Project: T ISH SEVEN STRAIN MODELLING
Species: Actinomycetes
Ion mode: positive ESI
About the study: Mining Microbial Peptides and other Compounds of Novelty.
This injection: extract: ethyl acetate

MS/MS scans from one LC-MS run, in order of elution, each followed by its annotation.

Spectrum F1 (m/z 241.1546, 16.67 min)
199.1439:100% [C10H19N2O2+]
181.1334:44% [C10H17N2O+]
140.1068:31% [C8H14NO+]
122.0962:29% [C8H12N+]
112.0754:22% [C6H10NO+]
182.1174:19% [C10H16NO2+]
223.1439:13% [C12H19N2O2+]
164.1068:11% [C10H14NO+]
130.0860:6% [C6H12NO2+]
182.1623:5%
139.1230:5% [C8H15N2+]
142.0863:5% [C7H12NO2+]
123.0802:4% [C8H11O+]
164.1512:4%
111.0913:3%
181.1575:2%
124.1201:2%
154.1226:2%
223.1869:1%
183.1572:1%
200.1275:1%
171.1209:1%
Identity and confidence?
Composition C12H21N2O3+; not identified further. (p = 0.99)

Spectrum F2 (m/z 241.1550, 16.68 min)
199.1441:100% [C10H19N2O2+]
181.1336:47% [C10H17N2O+]
140.1070:35% [C8H14NO+]
122.0963:31% [C8H12N+]
112.0756:23% [C6H10NO+]
182.1175:19% [C10H16NO2+]
223.1441:13% [C12H19N2O2+]
164.1071:11% [C10H14NO+]
182.1625:6%
130.0862:6% [C6H12NO2+]
139.1230:6% [C8H15N2+]
123.0804:5% [C8H11O+]
164.1517:4%
142.0864:4%
111.0916:3%
181.1573:2%
183.1582:2%
154.1223:2%
223.1871:1%
200.1276:1%
124.0761:1%
171.1211:1%
What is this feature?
Composition C12H21N2O3+; not identified further. (p = 0.99)

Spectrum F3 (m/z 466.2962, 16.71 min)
448.2836:100% [C29H38NO3+]
340.1900:52% [C21H26NO3+]
430.2732:16% [C29H36NO2+]
281.1894:14% [C20H25O+]
396.2128:12% [C24H30NO4+]
322.1797:12% [C21H24NO2+]
396.2558:12%
438.2993:11% [C28H40NO3+]
298.2161:10% [C20H28NO+]
300.2313:10% [C20H30NO+]
420.2889:9% [C28H38NO2+]
378.2056:7% [C24H28NO3+]
318.2420:7% [C20H32NO2+]
422.2672:5% [C27H36NO3+]
370.2382:5% [C23H32NO3+]
352.2261:5% [C23H30NO2+]
350.2110:4% [C23H28NO2+]
316.2260:4% [C20H30NO2+]
404.2570:4% [C27H34NO2+]
283.2049:4% [C20H27O+]
286.1801:4%
302.1746:4%
Annotation?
Composition C29H40NO4+; not identified further. (p = 0.95)

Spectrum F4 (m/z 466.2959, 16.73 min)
448.2845:100% [C29H38NO3+]
340.1908:53% [C21H26NO3+]
430.2747:17% [C29H36NO2+]
281.1901:15% [C20H25O+]
396.2135:13% [C24H30NO4+]
438.3001:13% [C28H40NO3+]
322.1804:12% [C21H24NO2+]
396.2570:12%
298.2163:10% [C20H28NO+]
420.2900:9% [C28H38NO2+]
300.2319:8% [C20H30NO+]
318.2432:8% [C20H32NO2+]
378.2062:7% [C24H28NO3+]
370.2375:6% [C23H32NO3+]
404.2566:5% [C27H34NO2+]
352.2275:5% [C23H30NO2+]
350.2118:5% [C23H28NO2+]
154.1226:5% [C9H16NO+]
316.2277:5% [C20H30NO2+]
286.1808:5% [C18H24NO2+]
283.2059:4% [C20H27O+]
263.1796:4% [C20H23+]
Best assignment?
Composition C29H40NO4+; not identified further. (p = 0.95)

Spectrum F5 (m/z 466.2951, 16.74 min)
448.2852:100% [C29H38NO3+]
340.1912:51% [C21H26NO3+]
430.2748:16% [C29H36NO2+]
281.1903:14% [C20H25O+]
396.2141:13% [C24H30NO4+]
438.3011:12% [C28H40NO3+]
396.2570:11%
298.2169:11% [C20H28NO+]
322.1808:11% [C21H24NO2+]
420.2905:9% [C28H38NO2+]
300.2323:9% [C20H30NO+]
318.2431:7% [C20H32NO2+]
378.2069:7% [C24H28NO3+]
370.2391:7% [C23H32NO3+]
316.2278:5% [C20H30NO2+]
352.2271:4% [C23H30NO2+]
404.2573:4% [C27H34NO2+]
350.2128:4% [C23H28NO2+]
286.1812:4% [C18H24NO2+]
263.1795:4% [C20H23+]
422.2687:4% [C27H36NO3+]
154.1229:4%
Annotation?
Composition C29H40NO4+; not identified further. (p = 0.95)

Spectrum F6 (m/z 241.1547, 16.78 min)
199.1441:100% [C10H19N2O2+]
181.1336:46% [C10H17N2O+]
140.1070:35% [C8H14NO+]
122.0964:32% [C8H12N+]
112.0756:23% [C6H10NO+]
182.1176:20% [C10H16NO2+]
223.1441:16% [C12H19N2O2+]
164.1071:10% [C10H14NO+]
130.0862:8% [C6H12NO2+]
182.1623:7%
139.1231:5% [C8H15N2+]
123.0804:5% [C8H11O+]
142.0865:4% [C7H12NO2+]
164.1515:4%
111.0915:3%
223.1870:2%
183.1570:2%
200.1278:2%
154.1234:1%
124.1206:1%
181.1788:1%
171.1215:1%
Best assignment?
Likely formula C12H20N2O3 ([M+H]+, ion C12H21N2O3+). (p = 0.84)

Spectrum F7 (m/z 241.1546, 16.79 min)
199.1440:100% [C10H19N2O2+]
181.1335:46% [C10H17N2O+]
140.1069:35% [C8H14NO+]
122.0963:30% [C8H12N+]
112.0755:23% [C6H10NO+]
182.1175:21% [C10H16NO2+]
223.1440:15% [C12H19N2O2+]
164.1069:11% [C10H14NO+]
130.0862:7% [C6H12NO2+]
182.1623:6%
139.1230:5% [C8H15N2+]
123.0803:5% [C8H11O+]
142.0862:4% [C7H12NO2+]
164.1515:4%
111.0915:3%
183.1567:2%
223.1855:1%
124.1195:1%
154.1224:1%
200.1276:1%
181.1578:1%
141.0907:1%
Annotation?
Likely formula C12H20N2O3 ([M+H]+, ion C12H21N2O3+). (p = 0.84)

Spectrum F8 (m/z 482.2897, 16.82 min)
464.2795:100% [C29H38NO4+]
390.2277:26% [C22H32NO5+]
190.1228:16% [C12H16NO+]
340.1907:13% [C21H26NO3+]
322.1799:8% [C21H24NO2+]
402.2274:7% [C23H32NO5+]
320.1861:7% [C18H26NO4+]
172.1122:7% [C12H14N+]
314.2115:6% [C20H28NO2+]
150.0915:5% [C9H12NO+]
372.2175:4% [C22H30NO4+]
155.0856:4% [C12H11+]
173.0959:4% [C12H13O+]
296.2010:4% [C20H26NO+]
446.2692:4% [C29H36NO3+]
151.0754:4% [C9H11O2+]
145.1012:4%
454.2957:3%
169.1013:3%
181.1014:3%
304.1687:3%
302.1768:2%
Which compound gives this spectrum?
Level 4: C29H40NO5+.

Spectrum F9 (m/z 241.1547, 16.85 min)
199.1443:100% [C10H19N2O2+]
181.1338:46% [C10H17N2O+]
140.1071:35% [C8H14NO+]
122.0965:32% [C8H12N+]
112.0757:23% [C6H10NO+]
182.1177:20% [C10H16NO2+]
223.1443:16% [C12H19N2O2+]
164.1072:10% [C10H14NO+]
182.1623:6%
139.1231:6% [C8H15N2+]
130.0863:6% [C6H12NO2+]
123.0804:5% [C8H11O+]
142.0864:4% [C7H12NO2+]
164.1516:4%
111.0918:3%
181.1578:2%
183.1576:2%
154.1230:2%
124.1199:2%
223.1872:2%
200.1284:2%
171.1215:1%
Annotation?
Composition C12H21N2O3+; not identified further. (p = 0.99)

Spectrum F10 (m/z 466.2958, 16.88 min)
448.2845:100% [C29H38NO3+]
340.1906:47% [C21H26NO3+]
281.1901:35% [C20H25O+]
298.2166:25% [C20H28NO+]
430.2744:20% [C29H36NO2+]
322.1804:16% [C21H24NO2+]
316.2270:11% [C20H30NO2+]
263.1796:11% [C20H23+]
190.1227:9% [C12H16NO+]
286.1802:9% [C18H24NO2+]
304.1935:8%
151.0753:8% [C9H11O2+]
300.2321:7% [C20H30NO+]
283.2055:7% [C20H27O+]
438.2998:6% [C28H40NO3+]
195.1169:6% [C15H15+]
173.0961:5% [C12H13O+]
280.2063:5% [C20H26N+]
169.1013:5% [C13H13+]
288.1970:5% [C18H26NO2+]
221.1323:5% [C17H17+]
155.0857:4% [C12H11+]
What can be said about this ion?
Composition C29H40NO4+; not identified further. (p = 0.97)

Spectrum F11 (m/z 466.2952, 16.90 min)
448.2838:100% [C29H38NO3+]
340.1900:49% [C21H26NO3+]
281.1895:31% [C20H25O+]
298.2159:23% [C20H28NO+]
430.2733:19% [C29H36NO2+]
322.1799:15% [C21H24NO2+]
316.2263:12% [C20H30NO2+]
263.1794:10% [C20H23+]
304.1930:9%
190.1223:9% [C12H16NO+]
286.1795:9% [C18H24NO2+]
151.0753:8% [C9H11O2+]
283.2049:7% [C20H27O+]
195.1167:6% [C15H15+]
300.2310:6% [C20H30NO+]
288.1952:6% [C18H26NO2+]
299.2001:5% [C20H27O2+]
280.2060:5% [C20H26N+]
169.1008:5% [C13H13+]
438.2983:5% [C28H40NO3+]
221.1323:5% [C17H17+]
173.0958:5% [C12H13O+]
What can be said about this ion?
Composition C29H40NO4+; not identified further. (p = 0.97)

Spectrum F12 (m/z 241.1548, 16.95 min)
199.1438:100% [C10H19N2O2+]
181.1333:44% [C10H17N2O+]
140.1068:36% [C8H14NO+]
122.0961:30% [C8H12N+]
112.0754:23% [C6H10NO+]
182.1173:21% [C10H16NO2+]
223.1436:14% [C12H19N2O2+]
164.1068:12% [C10H14NO+]
182.1620:7%
130.0860:6% [C6H12NO2+]
123.0801:5% [C8H11O+]
142.0859:5% [C7H12NO2+]
139.1228:4% [C8H15N2+]
164.1512:4%
111.0914:4%
181.1578:2%
223.1879:2%
154.1231:2%
124.1192:1%
183.1575:1%
123.1164:1%
124.0753:1%
What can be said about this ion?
Composition C12H21N2O3+; not identified further. (p = 0.99)

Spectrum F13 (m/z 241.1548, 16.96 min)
199.1440:100% [C10H19N2O2+]
181.1335:48% [C10H17N2O+]
140.1070:35% [C8H14NO+]
122.0963:30% [C8H12N+]
112.0755:23% [C6H10NO+]
182.1175:19% [C10H16NO2+]
223.1439:15% [C12H19N2O2+]
164.1070:10% [C10H14NO+]
182.1620:7%
130.0861:6% [C6H12NO2+]
139.1230:5% [C8H15N2+]
123.0803:5% [C8H11O+]
164.1514:4%
142.0860:4% [C7H12NO2+]
111.0914:3%
124.1198:1%
154.1229:1%
181.1579:1%
181.1767:1%
223.1870:1%
124.0753:1%
183.1571:1%
Identity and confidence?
Composition C12H21N2O3+; not identified further. (p = 0.99)

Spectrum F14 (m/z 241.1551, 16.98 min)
199.1445:100% [C10H19N2O2+]
181.1340:44% [C10H17N2O+]
140.1073:34% [C8H14NO+]
122.0966:29% [C8H12N+]
112.0758:22% [C6H10NO+]
182.1179:20% [C10H16NO2+]
223.1446:14% [C12H19N2O2+]
164.1074:10% [C10H14NO+]
182.1626:6%
130.0865:6% [C6H12NO2+]
139.1233:5% [C8H15N2+]
123.0806:5% [C8H11O+]
142.0864:4% [C7H12NO2+]
164.1516:4%
111.0919:2%
181.1585:2%
183.1576:2%
124.1205:1%
124.0761:1%
154.1226:1%
200.1280:1%
223.1883:1%
Which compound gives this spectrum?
Composition C12H21N2O3+; not identified further. (p = 0.99)

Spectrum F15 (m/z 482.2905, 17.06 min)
464.2784:100% [C29H38NO4+]
390.2265:18% [C22H32NO5+]
340.1897:14% [C21H26NO3+]
190.1221:10% [C12H16NO+]
446.2676:8% [C29H36NO3+]
314.2108:5% [C20H28NO2+]
402.2262:5% [C23H32NO5+]
151.0750:5% [C9H11O2+]
454.2936:5% [C28H40NO4+]
322.1800:5% [C21H24NO2+]
172.1118:4% [C12H14N+]
296.2007:4% [C20H26NO+]
150.0902:3%
155.0847:3%
169.1008:3%
372.2158:3%
320.1847:3%
424.2471:3%
145.0998:3%
356.1850:3%
183.1164:2%
143.0850:2%
Best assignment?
Level 4: C29H40NO5+.

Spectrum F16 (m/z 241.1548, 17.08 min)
199.1438:100% [C10H19N2O2+]
181.1333:43% [C10H17N2O+]
140.1068:33% [C8H14NO+]
122.0961:29% [C8H12N+]
112.0754:22% [C6H10NO+]
182.1172:18% [C10H16NO2+]
223.1438:14% [C12H19N2O2+]
164.1068:11% [C10H14NO+]
182.1618:7%
130.0860:5% [C6H12NO2+]
123.0801:5% [C8H11O+]
139.1228:5% [C8H15N2+]
164.1514:5%
142.0860:4%
111.0915:3%
200.1278:2%
154.1230:1%
183.1568:1%
124.1200:1%
223.1858:1%
124.0754:1%
171.1212:1%
Best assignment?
Composition C12H21N2O3+; not identified further. (p = 0.99)

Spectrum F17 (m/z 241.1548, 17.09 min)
199.1440:100% [C10H19N2O2+]
181.1335:48% [C10H17N2O+]
140.1070:32% [C8H14NO+]
122.0963:31% [C8H12N+]
112.0755:21% [C6H10NO+]
182.1174:21% [C10H16NO2+]
223.1440:13% [C12H19N2O2+]
164.1071:10% [C10H14NO+]
182.1623:7%
130.0863:6% [C6H12NO2+]
123.0802:5% [C8H11O+]
139.1229:5% [C8H15N2+]
142.0862:4% [C7H12NO2+]
164.1516:4%
111.0915:3%
223.1868:2%
200.1271:1%
181.1577:1%
183.1576:1%
124.0756:1%
154.1228:1%
124.1205:1%
Identity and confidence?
Composition C12H21N2O3+; not identified further. (p = 0.99)

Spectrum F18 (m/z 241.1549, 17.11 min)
199.1441:100% [C10H19N2O2+]
181.1336:48% [C10H17N2O+]
140.1070:32% [C8H14NO+]
122.0963:28% [C8H12N+]
112.0756:22% [C6H10NO+]
182.1176:19% [C10H16NO2+]
223.1442:13% [C12H19N2O2+]
164.1071:10% [C10H14NO+]
182.1624:7%
130.0863:6% [C6H12NO2+]
139.1231:5% [C8H15N2+]
142.0862:5% [C7H12NO2+]
123.0803:5% [C8H11O+]
164.1514:4%
111.0916:2%
154.1227:1%
183.1574:1%
124.1198:1%
181.1576:1%
223.1890:1%
200.1282:1%
124.0757:1%
What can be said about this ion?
Composition C12H21N2O3+; not identified further. (p = 0.99)

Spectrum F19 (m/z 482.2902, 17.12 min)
464.2795:100% [C29H38NO4+]
390.2275:22% [C22H32NO5+]
190.1228:13% [C12H16NO+]
340.1908:11% [C21H26NO3+]
322.1801:7% [C21H24NO2+]
172.1121:6% [C12H14N+]
446.2687:6% [C29H36NO3+]
402.2270:6% [C23H32NO5+]
314.2116:5% [C20H28NO2+]
372.2171:5% [C22H30NO4+]
320.1860:4% [C18H26NO4+]
151.0753:4% [C9H11O2+]
296.2000:4% [C20H26NO+]
155.0851:4%
150.0914:4%
173.0959:3%
145.1010:3%
228.1384:3%
454.2957:3%
464.1982:3%
302.1744:2%
183.1165:2%
What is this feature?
The ion is best explained as C29H40NO5+.

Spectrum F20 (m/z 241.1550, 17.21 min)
199.1442:100% [C10H19N2O2+]
181.1337:47% [C10H17N2O+]
140.1071:33% [C8H14NO+]
122.0964:30% [C8H12N+]
112.0756:23% [C6H10NO+]
182.1176:19% [C10H16NO2+]
223.1443:14% [C12H19N2O2+]
164.1071:12% [C10H14NO+]
182.1621:6%
130.0863:5% [C6H12NO2+]
139.1230:5% [C8H15N2+]
123.0804:5% [C8H11O+]
164.1514:4%
111.0916:4%
142.0861:4%
124.0757:1%
200.1285:1%
124.1201:1%
223.1862:1%
154.1231:1%
163.1485:1%
123.1172:1%
Identity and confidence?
Composition C12H21N2O3+; not identified further. (p = 0.99)
